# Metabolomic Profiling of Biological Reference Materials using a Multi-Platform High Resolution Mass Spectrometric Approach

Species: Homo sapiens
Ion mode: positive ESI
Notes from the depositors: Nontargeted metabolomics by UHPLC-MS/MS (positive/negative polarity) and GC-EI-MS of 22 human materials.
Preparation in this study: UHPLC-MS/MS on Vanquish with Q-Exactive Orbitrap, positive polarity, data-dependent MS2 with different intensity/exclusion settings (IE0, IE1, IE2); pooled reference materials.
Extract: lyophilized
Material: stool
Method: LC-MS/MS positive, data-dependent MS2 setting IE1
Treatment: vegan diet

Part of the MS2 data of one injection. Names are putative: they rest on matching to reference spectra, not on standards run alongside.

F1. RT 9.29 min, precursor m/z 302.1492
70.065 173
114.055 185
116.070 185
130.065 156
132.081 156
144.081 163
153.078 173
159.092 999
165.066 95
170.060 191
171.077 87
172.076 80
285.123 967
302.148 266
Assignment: Formula C16H19N3O3, ion [M+H]+. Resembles trp-pro (NC(Cc1c[nH]c2ccccc12)C(=O)N1CCCC1C(=O)O) but not peak for peak; possibly an isomer. Compound class: Organic acids and derivatives > Carboxylic acids and derivatives.
Fragment ions: 132.081 C9H10N+; 144.081 C10H10N+; 159.092 C10H11N2+; 170.060 C11H8NO+; 285.123 C16H17N2O3+; 302.148 C16H20N3O3+ precursor

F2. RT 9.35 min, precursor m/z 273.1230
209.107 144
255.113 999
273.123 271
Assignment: Ion C15H17N2O3+, likely [M+H]+ of C15H16N2O3; structure open. Estimated probability 0.95.
Fragment ions: 209.107 C14H13N2+; 255.113 C15H15N2O2+; 273.123 C15H17N2O3+ precursor
Candidates for C15H16N2O3 [M+H]+, with the chance of each: 0.48 2-morpholin-4-yl-5-pyrrol-1-ylbenzoic acid, O=C(O)c1cc(-n2cccc2)ccc1N1CCOCC1; 0.52 other

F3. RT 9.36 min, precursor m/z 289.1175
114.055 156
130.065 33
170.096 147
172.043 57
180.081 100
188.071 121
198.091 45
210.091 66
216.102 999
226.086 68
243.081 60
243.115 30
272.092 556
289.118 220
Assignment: Ion formula C15H17N2O4+; adduct and structure open. Estimated probability 1.00.
Fragment ions: 114.055 C5H8NO2+; 170.096 C12H12N+; 180.081 C13H10N+; 188.071 C11H10NO2+; 198.091 C13H12NO+; 210.091 C14H12NO+; 216.102 C13H14NO2+; 226.086 C14H12NO2+; 272.092 C15H14NO4+; 289.118 C15H17N2O4+ precursor

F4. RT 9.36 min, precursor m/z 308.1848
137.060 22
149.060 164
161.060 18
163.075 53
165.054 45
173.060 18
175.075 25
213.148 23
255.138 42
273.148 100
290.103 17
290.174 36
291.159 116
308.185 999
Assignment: Ion formula C17H26NO4+; adduct and structure open. Estimated probability 0.99.
Fragment ions: 137.060 C8H9O2+; 149.060 C9H9O2+; 161.060 C10H9O2+; 163.075 C10H11O2+; 165.054 C9H9O3+; 175.075 C11H11O2+; 213.148 C12H21O3+; 255.138 C17H19O2+; 273.148 C17H21O3+; 290.174 C17H24NO3+; 291.159 C17H23O4+; 308.185 C17H26NO4+ precursor

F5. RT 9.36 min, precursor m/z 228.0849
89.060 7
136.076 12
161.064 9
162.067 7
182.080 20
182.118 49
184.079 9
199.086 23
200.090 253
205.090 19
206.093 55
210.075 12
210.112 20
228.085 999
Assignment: Not annotated.

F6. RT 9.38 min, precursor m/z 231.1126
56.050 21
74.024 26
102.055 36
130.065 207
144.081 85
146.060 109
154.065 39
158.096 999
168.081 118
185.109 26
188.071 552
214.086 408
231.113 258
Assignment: [M+H]+, C13H14N2O2, CC1NC(C(=O)O)Cc2c1[nH]c1ccccc21, Tetrahydroharman-3-carboxylic acid [level 2]. Compound class: Harmala alkaloids.
Fragment ions: 56.050 C3H6N+; 74.024 C2H4NO2+; 102.055 C4H8NO2+; 130.065 C9H8N+ indolylmethyl (quinolinium); 144.081 C10H10N+; 146.060 C9H8NO+; 154.065 C11H8N+; 158.096 C11H12N+; 168.081 C12H10N+; 188.071 C11H10NO2+; 214.086 C13H12NO2+; 231.113 C13H15N2O2+ precursor

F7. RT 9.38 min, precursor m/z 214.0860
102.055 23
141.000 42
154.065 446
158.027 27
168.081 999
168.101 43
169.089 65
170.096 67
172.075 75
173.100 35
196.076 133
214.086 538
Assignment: Ion formula C13H12NO2+; adduct and structure open. Possibly formed in the source. Estimated probability 1.00. Co-elutes with F6, which gives this ion as a fragment: possibly formed in the source.
Fragment ions: 154.065 C11H8N+; 168.081 C12H10N+; 170.096 C12H12N+; 172.075 C11H10NO+; 196.076 C13H10NO+; 214.086 C13H12NO2+ precursor

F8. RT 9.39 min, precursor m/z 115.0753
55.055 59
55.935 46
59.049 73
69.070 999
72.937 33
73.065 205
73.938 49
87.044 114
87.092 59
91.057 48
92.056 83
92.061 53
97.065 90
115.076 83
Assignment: Ion C6H11O2+, likely [M+H]+ of C6H10O2; structure open. Class: Lactones. Estimated probability 0.96.
Fragment ions: 55.055 C4H7+; 59.049 C3H7O+; 69.070 C5H9+; 73.065 C4H9O+; 87.044 C4H7O2+; 97.065 C6H9O+; 115.076 C6H11O2+ precursor
Candidates for C6H10O2 [M+H]+, with the chance of each: 0.26 Caprolactone, O=C1CCCCCO1; 0.74 other

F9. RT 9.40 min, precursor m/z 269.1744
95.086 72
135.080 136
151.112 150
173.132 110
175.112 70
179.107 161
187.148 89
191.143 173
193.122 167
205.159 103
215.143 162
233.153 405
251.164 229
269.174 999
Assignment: Ion C15H25O4+, likely [M+H]+ of C15H24O4; structure open. Estimated probability 0.88.
Fragment ions: 95.086 C7H11+; 135.080 C9H11O+; 151.112 C10H15O+; 173.132 C13H17+; 175.112 C12H15O+; 179.107 C11H15O2+; 187.148 C14H19+; 191.143 C13H19O+; 193.122 C12H17O2+; 205.159 C14H21O+; 215.143 C15H19O+; 233.153 C15H21O2+; 251.164 C15H23O3+; 269.174 C15H25O4+ precursor
Candidates for C15H24O4 [M+H]+, with the chance of each: 0.10 Deoxydihydro-artemisinin, CC1CCC2C(C)C(O)OC3OC4(C)CCC1C32O4; 0.03 CC1CCC2C(C)COC3OC4(C)CCC1C32OO4; 0.87 other

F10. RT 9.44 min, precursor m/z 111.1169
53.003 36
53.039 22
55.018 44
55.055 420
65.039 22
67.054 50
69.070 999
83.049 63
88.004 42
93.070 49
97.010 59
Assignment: Ion formula C8H15+; adduct and structure open. Estimated probability 1.00.
Fragment ions: 55.055 C4H7+; 67.054 C5H7+; 69.070 C5H9+

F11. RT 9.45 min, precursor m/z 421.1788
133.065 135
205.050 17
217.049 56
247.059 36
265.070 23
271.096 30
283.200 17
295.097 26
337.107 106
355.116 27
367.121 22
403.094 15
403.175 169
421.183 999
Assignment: Unknown.

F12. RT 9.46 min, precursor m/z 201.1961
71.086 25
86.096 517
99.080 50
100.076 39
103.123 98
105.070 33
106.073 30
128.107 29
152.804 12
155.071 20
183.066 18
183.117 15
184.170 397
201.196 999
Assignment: Level 2: C11H24N2O | [M+H]+ | CCCCCC(=O)NCCCCCN.
Fragment ions: 71.086 C5H11+ (*CCCCC); 86.096 C5H12N+ (*CCCCCN); 99.080 C6H11O+ (*C(=O)CCCCC); 103.123 C5H15N2+ (*NCCCCCN); 128.107 C7H14NO+ (*CNC(=O)CCCCC); 184.170 C11H22NO+; 201.196 C11H25N2O+ precursor

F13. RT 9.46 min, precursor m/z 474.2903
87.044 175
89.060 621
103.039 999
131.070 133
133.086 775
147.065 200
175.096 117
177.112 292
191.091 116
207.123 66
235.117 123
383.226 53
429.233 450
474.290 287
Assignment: Ion C20H44NO11+, likely [M+NH4]+ of C20H40O11; structure open. Estimated probability 0.98.
Fragment ions: 87.044 C4H7O2+; 89.060 C4H9O2+; 103.039 C4H7O3+; 131.070 C6H11O3+; 133.086 C6H13O3+; 147.065 C6H11O4+; 175.096 C8H15O4+; 177.112 C8H17O4+; 191.091 C8H15O5+; 207.123 C9H19O5+; 235.117 C10H19O6+; 383.226 C17H35O9+; 429.233 C18H37O11+; 474.290 C20H44NO11+ precursor
Candidates for C20H40O11 [M+NH4]+, with the chance of each: 0.19 CCOC(=O)COCCOCCOCCOCCOCCOCCOCCOCCO (in silico); 0.81 other

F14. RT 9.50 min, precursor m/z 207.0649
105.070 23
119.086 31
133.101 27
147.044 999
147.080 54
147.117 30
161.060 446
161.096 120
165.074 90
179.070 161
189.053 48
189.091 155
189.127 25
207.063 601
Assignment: No annotation.

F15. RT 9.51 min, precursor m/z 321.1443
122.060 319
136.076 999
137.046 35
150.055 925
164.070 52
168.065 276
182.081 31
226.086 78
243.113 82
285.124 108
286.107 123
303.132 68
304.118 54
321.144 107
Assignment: Tentative composition C16H21N2O5+. Estimated probability 0.56.
Fragment ions: 122.060 C7H8NO+; 136.076 C8H10NO+; 150.055 C8H8NO2+; 164.070 C9H10NO2+; 168.065 C8H10NO3+; 226.086 C14H12NO2+; 243.113 C14H15N2O2+; 285.124 C16H17N2O3+; 286.107 C16H16NO4+; 304.118 C16H18NO5+; 321.144 C16H21N2O5+ precursor
Candidates for C16H20N2O5 [M+H]+, with the chance of each: 0.07 CC1=C(O)C(=CO)C(CO)=CN1Cc1cnc(C)c(O)c1CO; 0.04 Cc1ncc(Cc2nc(C)c(O)c(CO)c2CO)c(CO)c1O; 0.04 Cc1ncc(CO)c(Cc2nc(C)c(O)c(CO)c2CO)c1O; 0.03 CC1=C(O)C(=CO)C(CO)=CN1Cc1c(CO)cnc(C)c1O; 0.82 other

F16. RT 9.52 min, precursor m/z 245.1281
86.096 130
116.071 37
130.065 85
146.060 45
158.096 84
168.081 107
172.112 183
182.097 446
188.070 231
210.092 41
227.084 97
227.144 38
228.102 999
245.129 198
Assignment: Ion formula C14H17N2O2+; adduct and structure open. Class: Harmala alkaloids. Estimated probability 1.00.
Fragment ions: 86.096 C5H12N+; 130.065 C9H8N+; 146.060 C9H8NO+; 158.096 C11H12N+; 168.081 C12H10N+; 172.112 C12H14N+; 182.097 C13H12N+; 188.070 C11H10NO2+; 210.092 C14H12NO+; 228.102 C14H14NO2+; 245.129 C14H17N2O2+ precursor

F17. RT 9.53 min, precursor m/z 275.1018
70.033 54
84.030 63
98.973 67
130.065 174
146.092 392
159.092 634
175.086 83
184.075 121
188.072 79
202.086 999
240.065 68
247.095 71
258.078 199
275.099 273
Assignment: Ion C14H15N2O4+, likely [M+H]+ of C14H14N2O4; structure open. Estimated probability 0.94.
Fragment ions: 130.065 C9H8N+; 159.092 C10H11N2+; 175.086 C10H11N2O+; 184.075 C12H10NO+; 202.086 C12H12NO2+; 240.065 C14H10NO3+
Candidates for C14H14N2O4 [M+H]+, with the chance of each: 0.31 CC1(C(=O)O)NC(C(=O)O)Cc2c1[nH]c1ccccc21; 0.09 O=C(O)CC1NC(C(=O)O)Cc2c1[nH]c1ccccc21 (in silico); 0.03 3-(1H-indol-3-yl)-2-(2-oxopropanoylamino)propanoic acid, CC(=O)C(=O)NC(Cc1c[nH]c2ccccc12)C(=O)O (in silico); 0.57 other

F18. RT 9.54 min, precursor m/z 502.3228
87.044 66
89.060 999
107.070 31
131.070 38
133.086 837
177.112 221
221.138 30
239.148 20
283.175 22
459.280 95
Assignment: Ion formula C22H48NO11+; adduct and structure open. Estimated probability 1.00.
Fragment ions: 87.044 C4H7O2+; 89.060 C4H9O2+; 133.086 C6H13O3+; 177.112 C8H17O4+; 459.280 C20H43O11+
Candidates, with the chance of each: 0.14 NCCOCCOCCOCCOCCOCCOCCOCCOCCOCCOCCO as [M+H]+; 0.14 C=COCCOCCOCCOCCOCCOCCOCCOCCOCCOCCO as [M+NH4]+; 0.06 1,4,7,10,13,16,19,22,25,28,31-undecaoxacyclotritriacontane, C1COCCOCCOCCOCCOCCOCCOCCOCCOCCOCCO1 as [M+NH4]+; 0.03 CC(C)(C)OC(=O)COCCOCCOCCOCCOCCOCCOCCOCCO as [M+NH4]+; 0.63 other

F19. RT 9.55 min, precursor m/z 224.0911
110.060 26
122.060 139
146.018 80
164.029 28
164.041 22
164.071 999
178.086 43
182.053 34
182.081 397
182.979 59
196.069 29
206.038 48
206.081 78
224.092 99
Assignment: Ion C11H14NO4+, likely [M+H]+ of C11H13NO4; structure open. Class: Phenylpropanoic acids. Estimated probability 0.96.
Fragment ions: 122.060 C7H8NO+; 164.071 C9H10NO2+; 178.086 C10H12NO2+; 182.081 C9H12NO3+; 206.081 C11H12NO3+; 224.092 C11H14NO4+ precursor
Candidates for C11H13NO4 [M+H]+, with the chance of each: 0.26 3-(3-acetamido-4-hydroxyphenyl)propanoic acid, CC(=O)Nc1cc(CCC(=O)O)ccc1O; 0.74 other

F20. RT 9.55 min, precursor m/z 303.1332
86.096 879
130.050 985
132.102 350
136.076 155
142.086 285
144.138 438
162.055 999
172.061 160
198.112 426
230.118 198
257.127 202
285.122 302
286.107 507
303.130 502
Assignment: Unknown.

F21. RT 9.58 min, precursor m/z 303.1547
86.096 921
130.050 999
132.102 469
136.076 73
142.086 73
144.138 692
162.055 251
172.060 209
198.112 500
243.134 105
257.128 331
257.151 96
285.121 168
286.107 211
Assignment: Ion C13H23N2O6+, likely [M+H]+ of C13H22N2O6; structure open. Class: Carboxylic acids and derivatives. Estimated probability 0.99.
Fragment ions: 86.096 C5H12N+; 130.050 C5H8NO3+; 132.102 C6H14NO2+; 136.076 C8H10NO+; 142.086 C7H12NO2+; 144.138 C8H18NO+; 162.055 C9H8NO2+; 172.060 C7H10NO4+; 198.112 C10H16NO3+; 243.134 C11H19N2O4+; 285.121 C13H19NO6+•
Candidates for C13H22N2O6 [M+H]+, with the chance of each: 0.08 CC(=O)NC(CCC(=O)NC(CC(C)C)C(=O)O)C(=O)O (in silico); 0.03 CCC(C)C(NC(=O)CCC(NC(C)=O)C(=O)O)C(=O)O (in silico); 0.89 other

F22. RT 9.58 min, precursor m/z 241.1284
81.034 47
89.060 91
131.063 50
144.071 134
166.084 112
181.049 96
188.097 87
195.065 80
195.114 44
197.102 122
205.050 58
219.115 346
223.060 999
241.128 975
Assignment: No confident match or formula.

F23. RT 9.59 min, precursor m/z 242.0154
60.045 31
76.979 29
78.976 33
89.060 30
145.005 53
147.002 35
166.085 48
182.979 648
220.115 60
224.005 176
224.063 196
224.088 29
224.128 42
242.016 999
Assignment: Unassigned.

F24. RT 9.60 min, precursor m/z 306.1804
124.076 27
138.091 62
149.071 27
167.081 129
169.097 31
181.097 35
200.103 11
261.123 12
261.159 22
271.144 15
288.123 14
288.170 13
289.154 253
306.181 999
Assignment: Tentative composition C16H24N3O3+. Estimated probability 0.86.
Fragment ions: 124.076 C7H10NO+; 138.091 C8H12NO+; 149.071 C8H9N2O+; 167.081 C8H11N2O2+; 169.097 C8H13N2O2+; 181.097 C9H13N2O2+; 200.103 C8H14N3O3+; 261.123 C14H17N2O3+; 261.159 C15H21N2O2+; 271.144 C16H19N2O2+; 288.170 C16H22N3O2+; 289.154 C16H21N2O3+; 306.181 C16H24N3O3+ precursor

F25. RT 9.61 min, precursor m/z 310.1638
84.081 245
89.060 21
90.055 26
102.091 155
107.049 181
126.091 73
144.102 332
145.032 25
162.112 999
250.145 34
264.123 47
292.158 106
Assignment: Ion formula C16H24NO5+; adduct and structure open. Estimated probability 0.99.
Fragment ions: 84.081 C5H10N+; 102.091 C5H12NO+; 107.049 C7H7O+; 126.091 C7H12NO+; 144.102 C7H14NO2+; 162.112 C7H16NO3+; 264.123 C14H18NO4+

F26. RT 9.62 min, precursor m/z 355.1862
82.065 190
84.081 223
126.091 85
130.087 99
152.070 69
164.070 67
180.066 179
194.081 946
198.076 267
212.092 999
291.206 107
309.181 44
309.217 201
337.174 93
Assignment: Tentative composition C17H27N2O6+. This ion alone may not settle the call. Estimated probability 0.65.
Fragment ions: 82.065 C5H8N+; 84.081 C5H10N+; 126.091 C7H12NO+; 130.087 C6H12NO2+; 152.070 C8H10NO2+; 164.070 C9H10NO2+; 180.066 C9H10NO3+; 194.081 C10H12NO3+; 198.076 C9H12NO4+; 212.092 C10H14NO4+; 309.181 C16H25N2O4+; 337.174 C17H25N2O5+

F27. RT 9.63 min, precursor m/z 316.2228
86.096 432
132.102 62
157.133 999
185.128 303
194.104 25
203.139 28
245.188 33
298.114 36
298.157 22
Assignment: Ion C15H30N3O4+, likely [M+H]+ of C15H29N3O4; structure open. Estimated probability 0.98.
Fragment ions: 86.096 C5H12N+; 132.102 C6H14NO2+; 157.133 C8H17N2O+; 185.128 C9H17N2O2+
Candidates for C15H29N3O4 [M+H]+, with the chance of each: 0.08 Ala-Ile-Ile, CCC(C)C(NC(=O)C(NC(=O)C(C)N)C(C)CC)C(=O)O; 0.06 Ala-Ile-Leu, CCC(C)C(NC(=O)C(C)N)C(=O)NC(CC(C)C)C(=O)O; 0.05 Ala-Leu-Ile, CCC(C)C(NC(=O)C(CC(C)C)NC(=O)C(C)N)C(=O)O; 0.03 Ala-Leu-Leu, CC(C)CC(NC(=O)C(CC(C)C)NC(=O)C(C)N)C(=O)O; 0.78 other

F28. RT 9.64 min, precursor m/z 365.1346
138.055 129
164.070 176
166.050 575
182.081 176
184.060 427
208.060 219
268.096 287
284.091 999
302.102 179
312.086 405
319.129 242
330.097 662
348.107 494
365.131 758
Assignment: Unknown.

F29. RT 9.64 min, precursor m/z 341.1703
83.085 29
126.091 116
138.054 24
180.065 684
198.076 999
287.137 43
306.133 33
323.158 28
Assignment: Ion formula C16H25N2O6+; adduct and structure open. Estimated probability 0.99.
Fragment ions: 126.091 C7H12NO+; 180.065 C9H10NO3+; 198.076 C9H12NO4+

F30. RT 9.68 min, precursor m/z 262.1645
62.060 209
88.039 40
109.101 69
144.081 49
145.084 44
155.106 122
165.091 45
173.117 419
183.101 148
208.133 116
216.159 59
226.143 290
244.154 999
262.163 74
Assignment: Ion C12H24NO5+, likely [M+H]+ of C12H23NO5; structure open. Estimated probability 0.93.
Fragment ions: 62.060 C2H8NO+; 109.101 C8H13+; 144.081 C10H10N+; 155.106 C9H15O2+; 165.091 C10H13O2+; 173.117 C9H17O3+; 183.101 C10H15O3+; 208.133 C12H18NO2+; 216.159 C11H22NO3+; 226.143 C12H20NO3+; 244.154 C12H22NO4+; 262.163 C12H24NO5+ precursor

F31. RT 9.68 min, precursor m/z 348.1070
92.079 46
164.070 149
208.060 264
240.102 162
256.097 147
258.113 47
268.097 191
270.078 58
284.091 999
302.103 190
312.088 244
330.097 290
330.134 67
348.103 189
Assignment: Ion formula C17H18NO7+; adduct and structure open. Estimated probability 1.00.
Fragment ions: 164.070 C9H10NO2+; 208.060 C10H10NO4+; 240.102 C15H14NO2+; 256.097 C15H14NO3+; 258.113 C15H16NO3+; 268.097 C16H14NO3+; 284.091 C16H14NO4+; 302.103 C16H16NO5+; 312.088 C17H14NO5+; 330.097 C17H16NO6+

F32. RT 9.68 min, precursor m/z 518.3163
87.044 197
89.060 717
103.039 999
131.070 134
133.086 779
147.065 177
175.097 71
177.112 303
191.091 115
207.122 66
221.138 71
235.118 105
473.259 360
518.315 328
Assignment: Ion C22H48NO12+, likely [M+NH4]+ of C22H44O12; structure open. Class: Carboxylic acids and derivatives. Estimated probability 0.93.
Fragment ions: 87.044 C4H7O2+; 89.060 C4H9O2+; 103.039 C4H7O3+; 131.070 C6H11O3+; 133.086 C6H13O3+; 147.065 C6H11O4+; 175.097 C8H15O4+; 177.112 C8H17O4+; 191.091 C8H15O5+; 207.122 C9H19O5+; 221.138 C10H21O5+; 235.118 C10H19O6+; 473.259 C20H41O12+; 518.315 C22H48NO12+ precursor
Candidates for C22H44O12 [M+NH4]+, with the chance of each: 0.20 CCOC(=O)COCCOCCOCCOCCOCCOCCOCCOCCOCCO (in silico); 0.03 COC(=O)CCOCCOCCOCCOCCOCCOCCOCCOCCOCCO; 0.77 other

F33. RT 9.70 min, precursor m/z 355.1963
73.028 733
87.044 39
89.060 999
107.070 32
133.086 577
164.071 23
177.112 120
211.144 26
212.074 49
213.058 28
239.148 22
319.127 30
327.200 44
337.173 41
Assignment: Ion C15H31O9+, likely [M+H]+ of C15H30O9; structure open. Class: Carboxylic acids and derivatives. Estimated probability 0.97.
Fragment ions: 73.028 C3H5O2+; 89.060 C4H9O2+; 133.086 C6H13O3+; 177.112 C8H17O4+
Candidates for C15H30O9 [M+H]+, with the chance of each: 0.22 O=COCCOCCOCCOCCOCCOCCOCCO (in silico); 0.78 other
